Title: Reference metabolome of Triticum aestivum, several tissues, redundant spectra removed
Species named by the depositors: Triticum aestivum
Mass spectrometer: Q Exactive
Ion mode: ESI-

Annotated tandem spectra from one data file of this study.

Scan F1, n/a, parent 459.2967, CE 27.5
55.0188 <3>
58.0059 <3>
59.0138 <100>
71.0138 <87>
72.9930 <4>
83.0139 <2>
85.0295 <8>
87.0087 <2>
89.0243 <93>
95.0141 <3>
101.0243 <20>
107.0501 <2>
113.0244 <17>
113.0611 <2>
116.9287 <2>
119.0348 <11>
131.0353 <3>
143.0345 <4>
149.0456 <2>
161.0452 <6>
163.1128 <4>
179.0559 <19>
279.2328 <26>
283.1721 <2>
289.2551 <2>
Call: Composition C24H43O8-; not identified further. Estimated probability 0.98.
Peak assignments: 279.2328: C18H31O2-; 179.0559: C6H11O6-; 163.1128: C11H15O-; 161.0452: C6H9O5-; 143.0345: C6H7O4-; 119.0348: C4H7O4-; 113.0244: C5H5O3-; 101.0243: C4H5O3-; 89.0243: C3H5O3-; 85.0295: C4H5O2-; 71.0138: C3H3O2-; 59.0138: C2H3O2-

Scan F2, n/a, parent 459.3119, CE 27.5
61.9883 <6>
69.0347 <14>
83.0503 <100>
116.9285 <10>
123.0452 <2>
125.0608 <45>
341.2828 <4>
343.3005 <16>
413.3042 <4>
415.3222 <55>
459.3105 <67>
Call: Formula only (level 4): ion C28H43O5-; adduct uncertain.
Peak assignments: 459.3105: precursor; 415.3222: C27H43O3- loss of CO2; 343.3005: C24H39O-; 125.0608: C7H9O2-; 83.0503: C5H7O-; 69.0347: C4H5O-

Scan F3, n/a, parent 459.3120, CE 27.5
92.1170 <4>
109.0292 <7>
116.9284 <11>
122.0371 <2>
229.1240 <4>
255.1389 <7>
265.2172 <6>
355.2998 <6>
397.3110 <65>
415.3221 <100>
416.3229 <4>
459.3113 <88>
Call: Ion C28H43O5-, likely [M-H]- of C28H44O5; structure open. Estimated probability 0.94.
Peak assignments: 459.3113: precursor; 415.3221: C27H43O3- loss of CO2; 397.3110: C27H41O2- loss of CH2O3; 355.2998: C25H39O-; 265.2172: C17H29O2-; 255.1389: C17H19O2-; 229.1240: C15H17O2-; 109.0292: C6H5O2-

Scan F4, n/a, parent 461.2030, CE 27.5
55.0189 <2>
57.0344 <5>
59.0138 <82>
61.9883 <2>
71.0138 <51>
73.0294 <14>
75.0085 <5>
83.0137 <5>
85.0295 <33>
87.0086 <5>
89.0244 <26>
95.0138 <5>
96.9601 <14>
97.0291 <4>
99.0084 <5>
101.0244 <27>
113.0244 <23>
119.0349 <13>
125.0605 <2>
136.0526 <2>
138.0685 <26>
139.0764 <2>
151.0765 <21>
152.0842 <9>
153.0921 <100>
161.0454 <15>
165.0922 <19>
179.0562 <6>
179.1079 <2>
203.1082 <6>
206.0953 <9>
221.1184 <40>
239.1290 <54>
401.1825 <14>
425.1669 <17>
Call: Ion C21H33O11-, likely [M+CH3COO]- of C19H30O9; structure open. Estimated probability 0.82.
Peak assignments: 401.1825: C19H29O9- loss of C2H4O2; 239.1290: C13H19O4-; 221.1184: C13H17O3-; 203.1082: C13H15O2-; 179.0562: C6H11O6-; 165.0922: C10H13O2-; 161.0454: C6H9O5-; 153.0921: C9H13O2-; 151.0765: C9H11O2-; 138.0685: C8H10O2-•; 119.0349: C4H7O4-; 113.0244: C5H5O3-; 101.0244: C4H5O3-; 99.0084: C4H3O3-; 97.0291: C5H5O2-; 95.0138: C5H3O2-; 89.0244: C3H5O3-; 87.0086: C3H3O3-; 85.0295: C4H5O2-; 83.0137: C4H3O2-; 75.0085: C2H3O3-; 73.0294: C3H5O2-; 71.0138: C3H3O2-; 59.0138: C2H3O2-; 57.0344: C3H5O-

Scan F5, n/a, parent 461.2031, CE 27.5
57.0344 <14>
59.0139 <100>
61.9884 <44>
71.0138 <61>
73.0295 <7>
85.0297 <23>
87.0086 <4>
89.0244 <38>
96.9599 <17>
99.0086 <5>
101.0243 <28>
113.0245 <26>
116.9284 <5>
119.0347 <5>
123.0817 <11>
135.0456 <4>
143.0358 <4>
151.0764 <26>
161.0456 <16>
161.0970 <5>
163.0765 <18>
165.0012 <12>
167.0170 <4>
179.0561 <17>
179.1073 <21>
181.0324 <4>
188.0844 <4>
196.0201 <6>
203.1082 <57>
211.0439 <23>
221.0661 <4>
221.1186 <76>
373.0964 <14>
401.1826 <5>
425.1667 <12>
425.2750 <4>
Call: Composition C21H33O11-; not identified further. Estimated probability 0.99.
Peak assignments: 401.1826: C19H29O9- loss of C2H4O2; 221.1186: C13H17O3-; 221.0661: C8H13O7-; 203.1082: C13H15O2-; 179.1073: C11H15O2-; 179.0561: C6H11O6-; 163.0765: C10H11O2-; 161.0970: C11H13O-; 161.0456: C6H9O5-; 151.0764: C9H11O2-; 123.0817: C8H11O-; 119.0347: C4H7O4-; 113.0245: C5H5O3-; 101.0243: C4H5O3-; 99.0086: C4H3O3-; 89.0244: C3H5O3-; 85.0297: C4H5O2-; 73.0295: C3H5O2-; 71.0138: C3H3O2-; 59.0139: C2H3O2-; 57.0344: C3H5O-
